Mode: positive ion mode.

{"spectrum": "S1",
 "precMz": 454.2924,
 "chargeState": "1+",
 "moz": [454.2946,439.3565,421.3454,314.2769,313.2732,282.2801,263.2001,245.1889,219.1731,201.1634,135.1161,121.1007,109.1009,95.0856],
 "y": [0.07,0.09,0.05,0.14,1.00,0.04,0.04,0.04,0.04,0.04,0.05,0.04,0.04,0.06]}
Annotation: Lipid: LPE 16:0 (C21H44NO7P, [M+H]+). The spectrum gives chain length, not branching or attachment site. Retention 7.0 min.
Peaks: 95.0856 C7H11+ | 135.1161 C10H15+ | 219.1731 C15H23O+ | 313.2732 C19H37O3+ | 454.2946 C21H45NO7P+ (precursor)

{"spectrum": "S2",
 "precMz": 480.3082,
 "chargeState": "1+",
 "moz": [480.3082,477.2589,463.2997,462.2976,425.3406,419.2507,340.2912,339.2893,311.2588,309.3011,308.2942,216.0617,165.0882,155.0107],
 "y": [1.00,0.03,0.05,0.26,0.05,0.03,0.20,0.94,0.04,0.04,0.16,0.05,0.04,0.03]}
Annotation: Fragments are those of a lysophosphatidylethanolamine. Mass fits LPE 18:1, C23H46NO7P, as [M+H]+. The chain is known only by its carbons and double bonds. Retention 7.4 min.
Peaks: 216.0617 C5H15NO6P+ | 308.2942 C20H38NO+ | 339.2893 C21H39O3+ | 462.2976 C23H45NO6P+ | 480.3082 C23H47NO7P+ (precursor)

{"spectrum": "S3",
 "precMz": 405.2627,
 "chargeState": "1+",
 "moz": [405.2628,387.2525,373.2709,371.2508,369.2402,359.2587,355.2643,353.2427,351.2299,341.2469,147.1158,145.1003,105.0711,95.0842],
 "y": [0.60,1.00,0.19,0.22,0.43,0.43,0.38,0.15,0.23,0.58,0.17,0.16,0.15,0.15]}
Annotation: Ion formula C24H37O5+; adduct and structure open. Retention 5.1 min.
Peaks: 95.0842 C7H11+ | 145.1003 C11H13+ | 147.1158 C11H15+ | 341.2469 C23H33O2+ | 351.2299 C24H31O2+ | 359.2587 C23H35O3+ | 369.2402 C24H33O3+ | 387.2525 C24H35O4+ | 405.2628 C24H37O5+ (precursor)

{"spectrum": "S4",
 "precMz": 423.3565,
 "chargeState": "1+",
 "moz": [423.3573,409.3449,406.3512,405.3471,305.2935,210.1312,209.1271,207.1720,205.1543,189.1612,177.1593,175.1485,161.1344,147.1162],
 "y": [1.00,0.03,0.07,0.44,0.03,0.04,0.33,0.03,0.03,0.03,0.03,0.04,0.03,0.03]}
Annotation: Tentative composition C25H47N2O3+. Retention 7.2 min.
Peaks: 147.1162 C11H15+ | 175.1485 C13H19+ | 177.1593 C8H21N2O2+ | 205.1543 C9H21N2O3+ | 207.1720 C14H23O+ | 209.1271 C11H17N2O2+ | 305.2935 C20H37N2+ | 405.3471 C25H45N2O2+ | 423.3573 C25H47N2O3+ (precursor)

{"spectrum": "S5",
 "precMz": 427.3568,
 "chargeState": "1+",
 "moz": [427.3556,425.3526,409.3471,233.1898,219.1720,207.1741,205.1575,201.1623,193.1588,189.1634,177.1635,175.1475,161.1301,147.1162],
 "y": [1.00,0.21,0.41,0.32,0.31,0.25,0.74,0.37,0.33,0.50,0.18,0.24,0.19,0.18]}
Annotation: Ion C29H47O2+, likely [M+H]+ of C29H46O2; structure open. Retention 7.2 min.
Peaks: 147.1162 C11H15+ | 175.1475 C13H19+ | 177.1635 C13H21+ | 189.1634 C14H21+ | 193.1588 C13H21O+ | 201.1623 C15H21+ | 205.1575 C14H21O+ | 207.1741 C14H23O+ | 219.1720 C15H23O+ | 233.1898 C16H25O+ | 409.3471 C29H45O+

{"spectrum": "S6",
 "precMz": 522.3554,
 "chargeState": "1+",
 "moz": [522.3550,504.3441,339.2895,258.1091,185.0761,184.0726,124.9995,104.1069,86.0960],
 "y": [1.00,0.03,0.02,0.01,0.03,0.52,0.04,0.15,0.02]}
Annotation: Fragments are those of a lysophosphatidylcholine. Mass fits LPC 18:1, C26H52NO7P, as [M+H]+. Double-bond position and branching are not determined. Retention 7.5 min.
Peaks: 104.1069 C5H14NO+ | 124.9995 C2H6O4P+ | 184.0726 C5H15NO4P+ | 504.3441 C26H51NO6P+ | 522.3550 C26H53NO7P+ (precursor)

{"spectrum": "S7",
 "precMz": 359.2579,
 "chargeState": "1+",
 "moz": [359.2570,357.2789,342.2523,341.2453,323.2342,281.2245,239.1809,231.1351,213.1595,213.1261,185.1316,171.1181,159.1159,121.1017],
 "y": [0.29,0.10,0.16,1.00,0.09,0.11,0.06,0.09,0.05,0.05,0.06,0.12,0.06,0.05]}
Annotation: Ion formula C23H35O3+; adduct and structure open. Retention 4.8 min.
Peaks: 121.1017 C9H13+ | 159.1159 C12H15+ | 185.1316 C14H17+ | 213.1261 C15H17O+ | 281.2245 C21H29+ | 323.2342 C23H31O+ | 341.2453 C23H33O2+ | 342.2523 C23H34O2+• | 359.2570 C23H35O3+ (precursor)

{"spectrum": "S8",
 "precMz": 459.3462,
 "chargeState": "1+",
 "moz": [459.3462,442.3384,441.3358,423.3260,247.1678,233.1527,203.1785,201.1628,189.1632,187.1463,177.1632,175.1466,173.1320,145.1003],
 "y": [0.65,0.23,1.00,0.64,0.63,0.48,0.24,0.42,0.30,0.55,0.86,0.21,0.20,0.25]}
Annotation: Ion formula C29H47O4+; adduct and structure open. Likely class: Prenol lipids. Retention 7.4 min.
Peaks: 145.1003 C11H13+ | 173.1320 C13H17+ | 175.1466 C13H19+ | 177.1632 C13H21+ | 187.1463 C14H19+ | 189.1632 C14H21+ | 201.1628 C15H21+ | 203.1785 C15H23+ | 233.1527 C15H21O2+ | 247.1678 C16H23O2+ | 423.3260 C29H43O2+ | 441.3358 C29H45O3+ | 459.3462 C29H47O4+ (precursor)

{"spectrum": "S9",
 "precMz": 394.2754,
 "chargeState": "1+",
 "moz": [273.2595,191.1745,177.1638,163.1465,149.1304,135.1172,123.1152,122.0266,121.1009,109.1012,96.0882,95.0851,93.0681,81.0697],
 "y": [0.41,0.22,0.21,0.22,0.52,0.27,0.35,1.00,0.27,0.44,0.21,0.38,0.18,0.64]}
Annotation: Ion C23H40NO2S+, likely [M+H]+ of C23H39NO2S; structure open. Retention 7.3 min.
Chance of each structure for C23H39NO2S [M+H]+: S-geranylgeranyl-cysteine, CC(C)=CCCC(C)=CCCC(C)=CCCC(C)=CCSCC(N)C(=O)O, p=46% | CC(C)=CCCC(C)=CCCC(C)=CCCC(C)=CCNC(CS)C(=O)O, p=5% | CC(C)=CCCC(C)=CCC(C=C(C)CCC=C(C)C)SCC(N)C(=O)O, p=5% | CC(C)=CCCC(C)=CCCC(C)=CCCC(C)=CCOC(=O)C(N)CS, p=3% | none of these, p=41%
Peaks: 81.0697 C6H9+ | 95.0851 C7H11+ | 109.1012 C8H13+ | 121.1009 C9H13+ | 122.0266 C3H8NO2S+ | 123.1152 C9H15+ | 135.1172 C10H15+ | 163.1465 C12H19+ | 177.1638 C13H21+ | 273.2595 C17H37S+

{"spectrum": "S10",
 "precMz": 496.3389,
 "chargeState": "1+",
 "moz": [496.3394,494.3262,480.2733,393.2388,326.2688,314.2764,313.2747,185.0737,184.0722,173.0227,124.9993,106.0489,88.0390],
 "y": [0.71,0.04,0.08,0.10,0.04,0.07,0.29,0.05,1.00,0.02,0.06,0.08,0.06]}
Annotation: Ion formula C24H51NO7P+; adduct and structure open. Retention 7.1 min.
Peaks: 88.0390 C3H6NO2+ | 106.0489 C3H8NO3+ | 124.9993 C2H6O4P+ | 184.0722 C5H15NO4P+ | 313.2747 C22H35N+• | 393.2388 C19H38O6P+ | 496.3394 C24H51NO7P+ (precursor)

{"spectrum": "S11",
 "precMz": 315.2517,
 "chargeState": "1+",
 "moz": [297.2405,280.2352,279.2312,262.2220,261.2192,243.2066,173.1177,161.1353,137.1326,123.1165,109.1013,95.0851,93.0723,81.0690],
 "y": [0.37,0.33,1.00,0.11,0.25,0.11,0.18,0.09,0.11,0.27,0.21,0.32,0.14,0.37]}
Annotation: Ion formula C18H35O4+; adduct and structure open. Retention 5.8 min.
Peaks: 81.0690 C6H9+ | 95.0851 C7H11+ | 109.1013 C8H13+ | 123.1165 C9H15+ | 137.1326 C10H17+ | 173.1177 C9H17O3+ | 261.2192 C18H29O+ | 279.2312 C18H31O2+ | 297.2405 C18H33O3+

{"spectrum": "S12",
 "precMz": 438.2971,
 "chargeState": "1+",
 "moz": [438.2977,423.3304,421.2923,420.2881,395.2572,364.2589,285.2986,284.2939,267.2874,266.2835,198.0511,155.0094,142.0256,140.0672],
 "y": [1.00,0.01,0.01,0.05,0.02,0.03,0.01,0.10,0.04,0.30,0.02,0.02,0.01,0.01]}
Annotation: Level 3: C21H44NO6P | [M+H]+ | LPE O-16:1 or isomer. The chain is known only by its carbons and double bonds. Retention 7.4 min.
Peaks: 142.0256 C2H9NO4P+ | 155.0094 C3H8O5P+ | 198.0511 C5H13NO5P+ | 266.2835 C18H36N+ | 284.2939 C18H38NO+ | 364.2589 C18H39NO4P+ | 420.2881 C21H43NO5P+ | 438.2977 C21H45NO6P+ (precursor)

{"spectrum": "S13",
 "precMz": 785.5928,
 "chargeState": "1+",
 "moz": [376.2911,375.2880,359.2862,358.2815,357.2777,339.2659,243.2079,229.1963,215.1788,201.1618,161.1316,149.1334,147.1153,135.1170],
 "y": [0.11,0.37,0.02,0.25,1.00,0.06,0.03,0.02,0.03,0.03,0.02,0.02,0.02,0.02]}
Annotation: Ion formula C48H81O8+; adduct and structure open. Retention 5.8 min.
Peaks: 339.2659 C24H35O+ | 357.2777 C24H37O2+ | 375.2880 C24H39O3+

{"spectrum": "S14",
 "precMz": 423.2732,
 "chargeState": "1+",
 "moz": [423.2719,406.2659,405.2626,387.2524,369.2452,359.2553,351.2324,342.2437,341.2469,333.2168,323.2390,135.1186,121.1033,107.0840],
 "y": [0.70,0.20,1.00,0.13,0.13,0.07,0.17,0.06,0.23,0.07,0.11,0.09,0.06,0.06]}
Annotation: Ion formula C24H39O6+; adduct and structure open. Retention 5.1 min.
Peaks: 107.0840 C8H11+ | 323.2390 C16H35O6+ | 341.2469 C23H33O2+ | 351.2324 C24H31O2+ | 359.2553 C23H35O3+ | 387.2524 C24H35O4+ | 405.2626 C24H37O5+ | 423.2719 C24H39O6+ (precursor)

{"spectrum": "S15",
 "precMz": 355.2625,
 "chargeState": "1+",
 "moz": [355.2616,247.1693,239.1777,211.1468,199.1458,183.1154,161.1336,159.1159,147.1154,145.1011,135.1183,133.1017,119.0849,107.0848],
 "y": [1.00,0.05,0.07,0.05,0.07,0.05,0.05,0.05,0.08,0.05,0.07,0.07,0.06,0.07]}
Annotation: Ion formula C24H35O2+; adduct and structure open. Likely class: Steroids and steroid derivatives. May be an in-source fragment. Retention 5.3 min.
Peaks: 107.0848 C8H11+ | 119.0849 C9H11+ | 133.1017 C10H13+ | 145.1011 C11H13+ | 147.1154 C11H15+ | 159.1159 C12H15+ | 183.1154 C14H15+ | 199.1458 C15H19+ | 211.1468 C16H19+ | 239.1777 C18H23+ | 247.1693 C16H23O2+ | 355.2616 C24H35O2+ (precursor)

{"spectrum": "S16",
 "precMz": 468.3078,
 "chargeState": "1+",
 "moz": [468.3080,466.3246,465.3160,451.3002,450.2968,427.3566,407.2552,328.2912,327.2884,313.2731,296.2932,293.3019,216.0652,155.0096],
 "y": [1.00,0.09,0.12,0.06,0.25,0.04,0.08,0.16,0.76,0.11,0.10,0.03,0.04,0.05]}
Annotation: LPE 17:0, C22H46NO7P, [M+H]+; lysophosphatidylethanolamine by its class-specific fragments. Retention 7.6 min.
Peaks: 155.0096 C3H8O5P+ | 296.2932 C19H38NO+ | 313.2731 C19H37O3+ | 327.2884 C20H39O3+ | 407.2552 C20H40O6P+ | 450.2968 C22H45NO6P+ | 468.3080 C22H47NO7P+ (precursor)

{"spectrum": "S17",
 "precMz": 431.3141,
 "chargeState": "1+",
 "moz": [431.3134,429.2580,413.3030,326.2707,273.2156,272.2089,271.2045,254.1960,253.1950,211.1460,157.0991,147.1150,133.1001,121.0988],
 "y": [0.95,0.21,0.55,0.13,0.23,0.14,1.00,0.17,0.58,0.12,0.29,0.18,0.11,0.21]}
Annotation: Ion C27H43O4+, likely [M+H]+ of C27H42O4; structure open. Retention 7.4 min.
Peaks: 133.1001 C10H13+ | 147.1150 C11H15+ | 211.1460 C16H19+ | 253.1950 C19H25+ | 271.2045 C19H27O+ | 413.3030 C27H41O3+ | 431.3134 C27H43O4+ (precursor)

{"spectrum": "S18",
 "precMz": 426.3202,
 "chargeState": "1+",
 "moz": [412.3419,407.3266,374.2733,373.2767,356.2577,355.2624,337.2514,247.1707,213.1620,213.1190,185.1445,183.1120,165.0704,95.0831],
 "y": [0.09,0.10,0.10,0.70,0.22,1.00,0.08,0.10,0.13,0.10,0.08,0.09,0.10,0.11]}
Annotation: Ion formula C24H44NO5+; adduct and structure open. Likely class: Steroids and steroid derivatives. Retention 5.0 min.
Peaks: 213.1620 C16H21+ | 337.2514 C24H33O+ | 355.2624 C24H35O2+ | 356.2577 C23H34NO2+

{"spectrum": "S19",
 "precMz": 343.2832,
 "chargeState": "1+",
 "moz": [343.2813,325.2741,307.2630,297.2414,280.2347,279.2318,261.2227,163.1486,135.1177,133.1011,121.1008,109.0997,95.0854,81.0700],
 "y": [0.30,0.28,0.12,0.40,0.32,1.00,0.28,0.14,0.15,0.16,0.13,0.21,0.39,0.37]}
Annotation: Ion formula C20H39O4+; adduct and structure open. Retention 7.5 min.
Peaks: 81.0700 C6H9+ | 95.0854 C7H11+ | 109.0997 C8H13+ | 121.1008 C9H13+ | 133.1011 C10H13+ | 279.2318 C18H31O2+ | 297.2414 C18H33O3+ | 307.2630 C20H35O2+ | 325.2741 C20H37O3+

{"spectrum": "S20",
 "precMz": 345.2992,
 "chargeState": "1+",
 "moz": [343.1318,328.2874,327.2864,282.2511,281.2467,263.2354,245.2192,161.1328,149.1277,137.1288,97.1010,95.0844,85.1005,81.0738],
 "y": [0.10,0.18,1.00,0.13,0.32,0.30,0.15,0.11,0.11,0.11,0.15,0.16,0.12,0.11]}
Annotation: Ion formula C20H41O4+; adduct and structure open. Retention 7.2 min.
Peaks: 85.1005 C6H13+ | 95.0844 C7H11+ | 97.1010 C7H13+ | 161.1328 C12H17+ | 263.2354 C18H31O+ | 281.2467 C18H33O2+ | 327.2864 C20H39O3+

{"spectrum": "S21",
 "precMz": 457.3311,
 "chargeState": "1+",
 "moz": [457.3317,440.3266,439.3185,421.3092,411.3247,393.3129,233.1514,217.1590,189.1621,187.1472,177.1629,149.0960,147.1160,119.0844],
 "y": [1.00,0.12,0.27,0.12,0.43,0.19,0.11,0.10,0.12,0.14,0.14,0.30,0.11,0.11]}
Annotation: Ion formula C29H45O4+; adduct and structure open. Retention 6.9 min.
Peaks: 119.0844 C9H11+ | 147.1160 C11H15+ | 149.0960 C10H13O+ | 177.1629 C13H21+ | 187.1472 C14H19+ | 189.1621 C14H21+ | 217.1590 C15H21O+ | 233.1514 C15H21O2+ | 393.3129 C28H41O+ | 411.3247 C28H43O2+ | 421.3092 C29H41O2+ | 439.3185 C29H43O3+ | 440.3266 C29H44O3+• | 457.3317 C29H45O4+ (precursor)

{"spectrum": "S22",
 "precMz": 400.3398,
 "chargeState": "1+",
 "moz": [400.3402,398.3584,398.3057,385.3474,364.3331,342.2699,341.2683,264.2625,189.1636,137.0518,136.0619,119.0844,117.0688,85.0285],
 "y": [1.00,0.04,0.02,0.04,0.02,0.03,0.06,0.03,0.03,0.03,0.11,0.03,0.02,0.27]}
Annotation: Ion formula C23H46NO4+; adduct and structure open. Retention 7.7 min.
Peaks: 85.0285 C4H5O2+ | 117.0688 C9H9+ | 119.0844 C9H11+ | 189.1636 C14H21+ | 341.2683 C20H37O4+ | 400.3402 C23H46NO4+ (precursor)

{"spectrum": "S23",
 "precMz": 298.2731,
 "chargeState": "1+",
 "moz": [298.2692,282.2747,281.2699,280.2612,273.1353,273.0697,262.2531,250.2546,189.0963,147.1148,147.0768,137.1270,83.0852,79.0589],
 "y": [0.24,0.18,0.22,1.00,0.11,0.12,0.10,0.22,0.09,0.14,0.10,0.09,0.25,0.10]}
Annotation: Ion formula C18H36NO2+; adduct and structure open. Retention 6.3 min.
Peaks: 83.0852 C6H11+ | 262.2531 C18H32N+ | 280.2612 C18H34NO+ | 298.2692 C18H36NO2+ (precursor)

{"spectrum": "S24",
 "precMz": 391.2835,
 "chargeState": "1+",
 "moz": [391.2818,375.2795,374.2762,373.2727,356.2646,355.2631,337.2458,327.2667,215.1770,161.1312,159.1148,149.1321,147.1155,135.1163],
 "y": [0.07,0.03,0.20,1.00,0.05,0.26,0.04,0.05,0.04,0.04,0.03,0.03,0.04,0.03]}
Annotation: Ion formula C24H39O4+; adduct and structure open. Retention 5.3 min.
Peaks: 327.2667 C23H35O+ | 355.2631 C24H35O2+ | 373.2727 C24H37O3+ | 391.2818 C24H39O4+ (precursor)

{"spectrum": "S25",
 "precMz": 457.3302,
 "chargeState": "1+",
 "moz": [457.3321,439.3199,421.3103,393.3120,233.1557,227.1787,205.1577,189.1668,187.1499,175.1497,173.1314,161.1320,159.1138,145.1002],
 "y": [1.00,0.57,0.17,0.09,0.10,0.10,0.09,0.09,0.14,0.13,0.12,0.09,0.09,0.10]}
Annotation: Ion formula C29H45O4+; adduct and structure open. Retention 5.3 min.
Peaks: 145.1002 C11H13+ | 161.1320 C12H17+ | 173.1314 C13H17+ | 205.1577 C14H21O+ | 227.1787 C17H23+ | 393.3120 C28H41O+ | 421.3103 C29H41O2+ | 439.3199 C29H43O3+ | 457.3321 C29H45O4+ (precursor)

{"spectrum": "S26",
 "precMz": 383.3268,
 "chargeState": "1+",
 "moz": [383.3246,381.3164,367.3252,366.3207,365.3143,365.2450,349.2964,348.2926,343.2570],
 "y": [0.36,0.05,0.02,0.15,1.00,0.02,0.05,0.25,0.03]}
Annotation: Ion C22H43N2O3+, likely [M+H]+ of C22H42N2O3; structure open. Retention 4.9 min.
Peaks: 365.3143 C22H41N2O2+ | 383.3246 C22H43N2O3+ (precursor)

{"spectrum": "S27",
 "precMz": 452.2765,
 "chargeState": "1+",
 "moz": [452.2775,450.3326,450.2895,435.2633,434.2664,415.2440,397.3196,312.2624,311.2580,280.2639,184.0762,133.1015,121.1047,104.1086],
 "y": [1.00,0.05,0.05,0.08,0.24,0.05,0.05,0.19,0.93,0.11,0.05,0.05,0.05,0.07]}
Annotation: Ion formula C21H43NO7P+; adduct and structure open. Likely class: Glycerophospholipids. Retention 6.6 min.
Peaks: 133.1015 C10H13+ | 280.2639 C18H34NO+ | 311.2580 C19H35O3+ | 434.2664 C21H41NO6P+ | 452.2775 C21H43NO7P+ (precursor)

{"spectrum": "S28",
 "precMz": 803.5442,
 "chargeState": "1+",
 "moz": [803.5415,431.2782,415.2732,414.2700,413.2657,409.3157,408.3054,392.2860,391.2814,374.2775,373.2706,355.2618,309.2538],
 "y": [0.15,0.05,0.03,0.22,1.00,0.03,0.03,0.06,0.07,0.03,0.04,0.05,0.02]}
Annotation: Ion formula C48H76NaO8+; adduct and structure open. Retention 6.0 min.
Peaks: 355.2618 C24H35O2+ | 431.2782 C26H39O5+ | 803.5415 C48H76NaO8+ (precursor)

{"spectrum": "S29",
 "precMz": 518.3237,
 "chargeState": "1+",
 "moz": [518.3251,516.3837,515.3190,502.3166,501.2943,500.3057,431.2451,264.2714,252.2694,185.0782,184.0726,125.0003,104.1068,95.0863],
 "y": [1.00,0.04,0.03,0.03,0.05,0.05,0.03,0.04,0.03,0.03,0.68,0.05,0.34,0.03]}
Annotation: Level 3: LPC 18:3 | C26H48NO7P | [M+H]+. Retention 6.5 min.
Peaks: 104.1068 C5H14NO+ | 125.0003 C2H6O4P+ | 184.0726 C5H15NO4P+ | 501.2943 C26H46O7P+ | 518.3251 C26H49NO7P+ (precursor)

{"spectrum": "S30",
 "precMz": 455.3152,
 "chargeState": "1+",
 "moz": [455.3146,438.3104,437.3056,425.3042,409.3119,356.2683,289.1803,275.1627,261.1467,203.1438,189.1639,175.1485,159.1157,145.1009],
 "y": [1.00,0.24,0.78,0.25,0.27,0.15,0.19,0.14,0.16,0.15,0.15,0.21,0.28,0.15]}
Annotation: Ion formula C29H43O4+; adduct and structure open. Retention 5.2 min.
Peaks: 145.1009 C11H13+ | 159.1157 C12H15+ | 175.1485 C13H19+ | 189.1639 C14H21+ | 261.1467 C16H21O3+ | 275.1627 C17H23O3+ | 289.1803 C18H25O3+ | 356.2683 C24H36O2+• | 425.3042 C28H41O3+ | 437.3056 C29H41O3+ | 455.3146 C29H43O4+ (precursor)

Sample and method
Organism or sample type: Mus musculus
Acquired on: Bruker impact HD (Q-TOF)
Study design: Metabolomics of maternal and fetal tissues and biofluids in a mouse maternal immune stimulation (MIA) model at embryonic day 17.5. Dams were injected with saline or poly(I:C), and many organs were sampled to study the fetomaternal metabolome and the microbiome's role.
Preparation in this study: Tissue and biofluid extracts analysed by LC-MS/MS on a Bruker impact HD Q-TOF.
Material: feces
Time: embryonic day 17.5
Treatment: saline (vehicle control)
Title: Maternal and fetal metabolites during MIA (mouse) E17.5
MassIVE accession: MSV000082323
